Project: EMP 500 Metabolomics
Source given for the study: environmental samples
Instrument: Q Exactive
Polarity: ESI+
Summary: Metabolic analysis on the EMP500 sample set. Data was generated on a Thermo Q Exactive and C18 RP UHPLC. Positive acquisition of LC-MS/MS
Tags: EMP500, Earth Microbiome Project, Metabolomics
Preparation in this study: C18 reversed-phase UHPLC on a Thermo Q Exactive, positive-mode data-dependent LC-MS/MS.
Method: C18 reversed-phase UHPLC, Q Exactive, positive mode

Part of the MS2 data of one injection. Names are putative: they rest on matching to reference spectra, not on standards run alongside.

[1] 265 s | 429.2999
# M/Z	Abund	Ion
57.0704	37.4	C4H9+
69.0702	92.6	C5H9+
81.0701	56.5	C6H9+
95.0855	76.6	C7H11+
151.1474	29.6	C11H19+
207.1012	33.3	C12H15O3+
383.2948	100.0	C26H39O2+ (CH2O2 lost)
393.2771	54.5	C27H37O2+ (2 H2O lost)
411.2859	70.6
429.3026	36.9	C27H41O4+ (precursor)
Result: Composition C27H41O4+; not identified further.

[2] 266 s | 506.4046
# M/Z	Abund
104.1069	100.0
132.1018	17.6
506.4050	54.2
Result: The ion is best explained as C27H56NO7+.

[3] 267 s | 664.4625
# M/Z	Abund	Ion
57.0703	48.0	C4H9+
87.0441	21.3	C4H7O2+
89.0597	100.0	C4H9O2+
121.0647	20.0	C8H9O+
133.0859	70.2	C6H13O3+
147.0803	12.2	C10H11O+
165.0910	13.5	C10H13O2+
177.1123	20.5	C8H17O4+
233.1900	24.8
277.2158	33.2	C18H29O2+
Result: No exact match. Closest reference: Nonoxynol-9, CCCCCCCCCc1ccc(OCCOCCOCCOCCOCCOCCOCCOCCOCCO)cc1 ([M+NH4]+ 634.4525), shifted by +30.0106 (+CH2O). Likely C34H62O11, observed as [M+NH4]+. The scaffold is a hypothesis.

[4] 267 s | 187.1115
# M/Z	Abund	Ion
91.0542	4.5	C7H7+ (C6H8O lost)
117.0698	6.9	C9H9+ (C4H6O lost)
119.9752	7.6
131.0856	11.0	C10H11+ (C3H4O lost)
141.0698	19.3	C11H9+ (C2H6O lost)
143.0855	25.0	C11H11+ (C2H4O lost)
145.1013	7.9	C11H13+ (C2H2O lost)
159.1167	5.5	C12H15+ (CO lost)
169.1012	44.8	C13H13+ (H2O lost)
187.1117	100.0	C13H15O+ (precursor)
Result: Composition C13H15O+; not identified further.

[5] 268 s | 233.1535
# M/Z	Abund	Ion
91.0542	59.2	C7H7+
117.0697	57.1	C9H9+
131.0854	47.8	C10H11+
141.0697	44.4
157.1012	40.4	C12H13+ (C3H8O2 lost)
159.1168	100.0	C12H15+ (C3H6O2 lost)
173.1325	63.6	C13H17+ (C2H4O2 lost)
183.1168	99.0	C14H15+ (CH6O2 lost)
201.1273	79.4	C14H17O+ (CH4O lost)
233.1537	67.4	C15H21O2+ (precursor)
Result: Composition C15H21O2+; not identified further.

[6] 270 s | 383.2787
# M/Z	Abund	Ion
57.0703	73.7	C4H9+
69.0702	94.5	C5H9+
73.0650	53.4	C4H9O+
89.0597	78.8
101.0961	88.6	C6H13O+
121.0647	100.0	C8H9O+
133.0859	35.2
165.0911	61.4	C10H13O2+
271.1535	71.5	C14H23O5+
319.2265	43.7	C20H31O3+ (C2H8O2 lost)
Result: Best ion formula, uncertain: C22H39O5+.

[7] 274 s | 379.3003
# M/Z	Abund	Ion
69.0702	100.0	C5H9+
81.0700	44.4	C6H9+
91.0541	40.0	C7H7+
93.0699	39.6	C7H9+
95.0854	59.6	C7H11+
131.0860	36.5	C10H11+
145.1016	33.4	C11H13+
183.1165	57.5	C14H15+
249.1635	37.4	C19H21+
361.2882	67.0	C27H37+ (H2O lost)
Result: Best ion formula, uncertain: C27H39O+. Possibly formed in the source.

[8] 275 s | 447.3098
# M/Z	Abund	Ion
69.0702	100.0	C5H9+
95.0854	37.5	C7H11+
111.1168	43.7	C8H15+
121.0650	33.1	C8H9O+
191.1061	64.1	C12H15O2+
291.2316	75.0	C19H31O2+
383.2946	43.4	C26H39O2+ (CH2O2 + H2O lost)
411.2901	50.0	C27H39O3+ (2 H2O lost)
429.3020	50.6	C27H41O4+ (H2O lost)
447.3087	49.6	C27H43O5+ (precursor)
Result: Composition C27H43O5+; not identified further.

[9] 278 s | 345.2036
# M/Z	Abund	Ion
67.0544	10.0	C5H7+
69.0701	10.6	C5H9+
81.0700	15.6	C6H9+
89.0597	58.6
91.0542	9.9	C7H7+
95.0854	11.8	C7H11+
97.0645	10.1	C6H9O+
133.0857	32.0
327.1991	12.1
345.2037	100.0	C19H30NaO4+ (precursor)
Result: Composition C19H30NaO4+; not identified further. Another ion of the same compound would help confirm this.

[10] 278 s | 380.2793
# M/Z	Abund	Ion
69.0701	98.9	C5H9+
81.0699	80.2	C6H9+
91.0541	100.0	C7H7+
105.0699	62.8	C8H9+
117.0698	66.9	C9H9+
119.0855	65.7	C9H11+
131.0854	91.1	C10H11+
141.0698	61.6
157.1012	65.7	C12H13+
183.1166	70.1	C14H15+
Result: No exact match. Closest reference: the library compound, CC(=O)OCC(=CC(=O)O)CCC1C(C=O)=CCC2C(C)(C)CCCC12C ([M+NH4]+ 394.2588), shifted by -13.9793 (+H2 -O). So [M+NH4]+ of C22H34O4. Treat the relationship as a lead only.

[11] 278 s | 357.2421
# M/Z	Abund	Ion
67.0545	65.1	C5H7+
69.0702	100.0	C5H9+
79.0544	73.6	C6H7+
81.0699	97.6	C6H9+
91.0542	70.6	C7H7+
93.0698	83.9	C7H9+
95.0853	95.7	C7H11+
121.1010	66.3	C9H13+
131.0854	64.1	C10H11+
357.2439	66.5	C23H33O3+ (precursor)
Result: Composition C23H33O3+; not identified further.

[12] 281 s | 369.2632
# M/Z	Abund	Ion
67.0546	5.3	C5H7+
69.0702	100.0	C5H9+
81.0700	8.4	C6H9+
93.0699	6.1	C7H9+
101.0961	96.1	C6H13O+
121.1011	9.1	C9H13+
139.1116	8.6	C9H15O+
217.1431	7.0	C11H21O4+
277.2158	11.2	C18H29O2+ (C3H8O3 lost)
305.2103	20.1	C19H29O3+ (C2H8O2 lost)
Result: Composition C21H37O5+; not identified further.

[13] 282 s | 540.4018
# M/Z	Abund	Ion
86.0964	10.8	C5H12N+
104.1069	100.0	C5H14NO+
124.9997	5.8	C2H6O4P+
184.0732	14.2	C5H15NO4P+
540.4021	14.5	C27H59NO7P+ (precursor)
Result: Composition C27H59NO7P+; not identified further. Class: Glycerophospholipids.

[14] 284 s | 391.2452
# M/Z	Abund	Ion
91.0542	2.8	C7H7+
131.0853	4.1	C10H11+
133.0259	16.8	C6H6NaO2+
145.1011	2.9	C11H13+
149.0233	17.8	C8H5O3+
290.1481	15.7	C15H23NaO4+•
291.1558	29.0	C15H24NaO4+
359.2188	4.9	C20H32NaO4+ (CH4O lost)
363.2502	9.1	C20H36NaO4+ (CO lost)
391.2464	100.0	C21H36NaO5+ (precursor)
Result: Likely formula C21H36O5 ([M+Na]+, ion C21H36NaO5+).

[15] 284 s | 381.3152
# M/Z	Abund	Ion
69.0701	14.3	C5H9+
95.0855	14.3	C7H11+
157.1012	36.0	C12H13+
183.1168	14.8	C14H15+
195.1164	19.8	C15H15+
197.1320	14.7	C15H17+
209.1323	21.1	C16H17+
223.1481	22.4	C17H19+
363.3045	100.0	C27H39+ (H2O lost)
381.3191	21.3	C27H41O+ (precursor)
Result: Composition C27H41O+; not identified further.

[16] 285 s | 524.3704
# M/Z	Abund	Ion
60.0812	5.3	C3H10N+
86.0965	18.4	C5H12N+
104.1069	95.3	C5H14NO+
125.0000	5.9	C2H6O4P+
184.0733	100.0	C5H15NO4P+
506.3614	4.7	C26H53NO6P+ (H2O lost)
524.3695	13.7	C26H55NO7P+ (precursor)
Result: lysophosphatidylcholine; LPC 18:0; C26H54NO7P; [M+H]+. Branching and the place of the chain on the backbone are not determined.

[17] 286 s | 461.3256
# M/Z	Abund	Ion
69.0702	72.3	C5H9+
73.0287	36.4	C3H5O2+
83.0856	47.0	C6H11+
89.0597	36.7
173.0963	28.8	C12H13O+
191.1068	42.2	C12H15O2+
305.2467	100.0	C20H33O2+
397.3109	28.2	C27H41O2+ (CH2O2 + H2O lost)
425.3061	31.2	C28H41O3+ (2 H2O lost)
443.3198	33.4
Result: Composition C28H45O5+; not identified further.

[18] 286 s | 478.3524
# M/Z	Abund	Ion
57.0704	29.3	C4H9+
69.0702	100.0	C5H9+
83.0857	60.1	C6H11+
93.0698	31.1	C7H9+
95.0855	36.4	C7H11+
121.0647	29.6	C8H9O+
191.1071	42.1	C12H15O2+
305.2473	86.8	C20H33O2+
425.3042	37.7	C28H41O3+ (2 H2O + NH3 lost)
443.3155	54.7	C28H43O4+ (H2O + NH3 lost)
Result: Likely formula C28H44O5 ([M+NH4]+, ion C28H48NO5+).

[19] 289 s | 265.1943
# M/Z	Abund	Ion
87.0444	16.0
95.0858	16.2	C7H11+
141.0701	20.6	C11H9+
167.0861	19.7	C13H11+ (C7H14 lost)
169.1021	16.1	C13H13+ (C7H12 lost)
181.1011	78.3	C14H13+ (C6H12 lost)
195.1165	25.3	C15H15+ (C5H10 lost)
209.1325	20.5	C16H17+ (C4H8 lost)
223.1485	21.8	C17H19+ (C3H6 lost)
265.1948	100.0	C20H25+ (precursor)
Result: Composition C20H25+; not identified further.

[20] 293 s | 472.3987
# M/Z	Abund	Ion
67.0545	49.6	C5H7+
69.0701	51.4	C5H9+
81.0700	97.9	C6H9+
83.0856	42.8	C6H11+
93.0698	38.8	C7H9+
95.0854	100.0	C7H11+
97.1011	32.8	C7H13+
109.1011	63.3	C8H13+
121.1011	58.0	C9H13+
135.1168	42.2	C10H15+
Result: Best ion formula, uncertain: C27H54NO5+.

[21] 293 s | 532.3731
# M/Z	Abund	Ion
86.0965	22.7	C5H12N+
104.1069	100.0	C5H14NO+
146.9817	8.4	C2H5NaO4P+
473.3002	73.1	C23H47NaO6P+ (C3H9N lost)
474.3032	6.5
532.3732	17.8	C26H56NNaO6P+ (precursor)
Result: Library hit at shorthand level: LPC O-18:0 | C26H56NO6P | [M+Na]+. Branching and the place of the chain on the backbone are not determined. (ether lysophosphatidylcholine)

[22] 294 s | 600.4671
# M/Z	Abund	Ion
57.0703	28.3	C4H9+
71.0858	25.4	C5H11+
89.0597	100.0	C4H9O2+
104.1069	74.0
119.0859	15.1	C9H11+
121.1014	19.3	C9H13+
133.0859	57.3	C6H13O3+
177.1125	16.6	C8H17O4+
221.1539	17.7	C14H21O2+
233.1537	16.6	C15H21O2+
Result: Composition C30H66NO10+; not identified further. Class: Organooxygen compounds.

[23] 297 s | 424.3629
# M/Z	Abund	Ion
57.0703	30.7	C4H9+
69.0702	8.3	C5H9+
71.0858	27.5	C5H11+
85.1012	19.2	C6H13+
89.0597	100.0
133.0859	53.8
144.0655	36.8
177.1121	10.8
239.1486	20.9	C10H23O6+
407.3373	18.7	C22H47O6+ (NH3 lost)
Result: Composition C22H50NO6+; not identified further. Class: Organooxygen compounds.

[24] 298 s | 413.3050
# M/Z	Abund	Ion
59.0608	40.4
69.0702	100.0	C5H9+
81.0700	22.6	C6H9+
95.0855	27.1	C7H11+
111.1168	27.2	C8H15+
173.0958	23.5	C12H13O+
267.1738	32.0	C19H23O+
351.2685	38.0	C25H35O+ (C2H6O2 lost)
377.2846	25.1	C27H37O+ (2 H2O lost)
395.2940	55.7	C27H39O2+ (H2O lost)
Result: Composition C27H41O3+; not identified further. Class: Steroids and steroid derivatives.

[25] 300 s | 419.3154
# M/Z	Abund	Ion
81.0700	24.8	C6H9+
93.0699	19.1	C7H9+
95.0854	35.7	C7H11+
121.1011	15.1	C9H13+
133.1011	17.6	C10H13+
145.1011	14.4	C11H13+
315.2684	24.5	C22H35O+
383.2946	26.1	C26H39O2+ (2 H2O lost)
401.3046	56.8	C26H41O3+ (H2O lost)
419.3156	100.0	C26H43O4+ (precursor)
Result: Composition C26H43O4+; not identified further.
Structure candidates for C26H42O4 [M+H]+, most likely first: 0.21 CC(C)CCCC(C)C1CCC2C3=C(CCC21C)C1(C)CC(O)C(O)CC1C(=O)O3; 0.07 CC(C)CCCC(C)C1CCC2C(=O)C(C3(C)CCC(=O)CC3C(=O)O)CCC21C; 0.06 CC(C)CCCC(C)C1CCC2C3C=C(C(=O)O)C(C)(CCC(=O)O)C3CCC12C; 0.66 none of these

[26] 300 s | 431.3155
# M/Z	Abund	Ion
57.0704	19.8	C4H9+
69.0702	100.0	C5H9+
81.0700	31.3	C6H9+
83.0856	26.3	C6H11+
89.0597	76.2
107.0856	19.7	C8H11+
133.0860	46.8
395.2944	33.9	C27H39O2+ (2 H2O lost)
413.3053	68.6	C27H41O3+ (H2O lost)
431.3162	82.3	C27H43O4+ (precursor)
Result: Composition C27H43O4+; not identified further.

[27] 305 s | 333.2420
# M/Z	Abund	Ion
57.0703	22.8	C4H9+
69.0702	100.0	C5H9+
83.0856	33.9	C6H11+
93.0699	32.7	C7H9+
95.0855	23.2	C7H11+
107.0855	33.1	C8H11+
121.1012	23.6	C9H13+
149.1325	98.6	C11H17+
191.1066	32.3	C12H15O2+
315.2318	49.1	C21H31O2+ (H2O lost)
Result: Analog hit: FA 20:3 | [M+H-H2O]+ | delta +43.9898 | +CO2. That gives C21H33O3+. Treat the relationship as a lead only.

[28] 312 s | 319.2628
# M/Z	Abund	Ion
67.0545	30.0	C5H7+
79.0544	51.6	C6H7+
81.0700	51.7	C6H9+
93.0699	100.0	C7H9+
95.0855	41.2	C7H11+
107.0855	71.3	C8H11+
121.1011	79.3	C9H13+
135.1168	83.3	C10H15+
149.1324	48.7	C11H17+
319.2628	56.9	C21H35O2+ (precursor)
Result: Composition C21H35O2+; not identified further.

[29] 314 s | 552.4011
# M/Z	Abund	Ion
60.0811	4.6	C3H10N+
86.0964	18.9	C5H12N+
104.1069	83.9	C5H14NO+
124.9997	7.0	C2H6O4P+
184.0732	100.0	C5H15NO4P+
534.3931	4.4	C28H57NO6P+ (H2O lost)
552.4022	11.7	C28H59NO7P+ (precursor)
Result: Level 3: LPC 20:0 | C28H58NO7P | [M+H]+. The spectrum gives chain length, not branching or attachment site.

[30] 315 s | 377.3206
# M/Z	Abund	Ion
69.0701	27.9	C5H9+
80.9479	8.5
81.0702	9.0	C6H9+
83.0855	8.9	C6H11+
107.0856	7.3	C8H11+
149.1326	7.5	C11H17+
157.1012	47.5	C12H13+
159.1169	36.5	C12H15+
171.1167	11.5	C13H15+
377.3205	100.0	C28H41+ (precursor)
Result: Composition C28H41+; not identified further.
Structure candidates for C28H44O2 [M+H-2H2O]+, most likely first: 0.06 CC1=C(C=CC2=CCCC3(C)C2CCC3C(C)C=CC(C)C(C)C)CC(O)CC1O; 0.05 CC(C)C(C)C=CC(C)C1CCC2C3=C(CCC21C)C1(C)CCC(O)CC1(O)C=C3 (in silico); 0.89 none of these

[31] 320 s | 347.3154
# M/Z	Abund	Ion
55.0547	11.7	C4H7+
57.0339	56.0	C3H5O+
57.0703	22.2	C4H9+
69.0702	36.8	C5H9+
71.0857	15.8	C5H11+
75.0443	100.0	C3H7O2+
83.0856	47.2	C6H11+
85.1012	13.2	C6H13+
97.1011	39.6	C7H13+
111.1167	19.2	C8H15+
Result: Likely formula C20H42O4 ([M+H]+, ion C20H43O4+).
Structure candidates for C20H42O4 [M+H]+, most likely first: 0.05 3-(2-hydroxyheptadecoxy)propane-1,2-diol, CCCCCCCCCCCCCCCC(O)COCC(O)CO; 0.05 1-O-(2R-methoxy-hexadecyl)-glycerol, CCCCCCCCCCCCCCC(COCC(O)CO)OC; 0.90 none of these

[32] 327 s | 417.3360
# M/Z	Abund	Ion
81.0700	52.5	C6H9+
95.0855	100.0	C7H11+
109.1012	50.1	C8H13+
133.1010	50.7	C10H13+
145.1011	69.0	C11H13+
147.1167	51.6	C11H15+
159.1168	45.4	C12H15+
271.2415	59.7	C20H31+
353.3198	64.7	C26H41+ (CH2O2 + H2O lost)
381.3156	58.9	C27H41O+ (2 H2O lost)
Result: Likely formula C27H44O3 ([M+H]+, ion C27H45O3+). Class: Steroids and steroid derivatives.

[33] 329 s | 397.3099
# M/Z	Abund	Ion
69.0702	40.5	C5H9+
81.0701	7.4	C6H9+
95.0855	6.7	C7H11+
111.1166	8.2	C8H15+
173.0961	65.4	C12H13O+
175.1117	26.0	C12H15O+
191.1065	100.0	C12H15O2+
215.1430	9.9	C15H19O+
379.2995	32.4	C27H39O+ (H2O lost)
397.3100	38.3	C27H41O2+ (precursor)
Result: Likely formula C27H40O2 ([M+H]+, ion C27H41O2+). Class: Steroids and steroid derivatives.
Structure candidates for C27H40O2 [M+H]+, most likely first: 0.13 CC(C)=CCCC(C)C1CCC2C3=C(CCC21C)C1(C)CCC(O)CC1=CC3=O (in silico); 0.87 none of these

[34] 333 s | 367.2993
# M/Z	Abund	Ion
55.0547	46.7	C4H7+
69.0702	20.7	C5H9+
80.9480	28.1
95.0856	16.7	C7H11+
97.1011	100.0	C7H13+
211.1482	15.5	C16H19+
251.1791	19.1	C19H23+
253.1953	15.2	C19H25+
349.2896	20.5	C26H37+ (H2O lost)
367.2980	21.6	C26H39O+ (precursor)
Result: Composition C26H39O+; not identified further. Class: Steroids and steroid derivatives.

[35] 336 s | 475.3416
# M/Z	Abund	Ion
69.0701	12.5	C5H9+
87.0442	13.7	C4H7O2+
89.0597	42.8
95.0855	70.1	C7H11+
109.1011	13.8	C8H13+
123.1170	11.7	C9H15+
133.0860	27.3
191.1065	14.5	C12H15O2+
331.2628	100.0	C22H35O2+
363.1722	12.4
Result: Composition C29H47O5+; not identified further.

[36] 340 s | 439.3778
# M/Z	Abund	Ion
57.0339	47.2	C3H5O+
67.0546	58.0	C5H7+
71.0494	57.9	C4H7O+
71.0857	73.4	C5H11+
81.0699	66.5	C6H9+
95.0854	100.0	C7H11+
99.0804	96.5	C6H11O+
109.1010	51.2	C8H13+
173.1171	59.3	C9H17O3+
347.3303	51.4	C24H43O+ (C3H8O3 lost)
Result: Best ion formula, uncertain: C27H51O4+.

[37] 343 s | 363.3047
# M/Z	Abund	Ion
57.0704	18.2	C4H9+
69.0701	100.0	C5H9+
81.0700	23.2	C6H9+
82.9450	12.1
111.1168	28.9	C8H15+
184.8889	21.1
251.1787	26.0	C19H23+
252.1863	19.7	C19H24+•
253.1946	13.7	C19H25+
363.3048	46.9	C27H39+ (precursor)
Result: Composition C27H39+; not identified further. Class: Steroids and steroid derivatives.

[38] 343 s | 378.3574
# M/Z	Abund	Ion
57.0703	57.2	C4H9+
69.0702	44.2	C5H9+
71.0858	44.8	C5H11+
73.0286	44.9	C3H5O2+
80.9483	34.9
81.0704	31.5	C6H9+
85.1015	29.3	C6H13+
89.0596	86.7
151.0966	100.0	C6H15O4+
361.2908	27.0
Result: Composition C21H48NO4+; not identified further. Class: Organooxygen compounds.
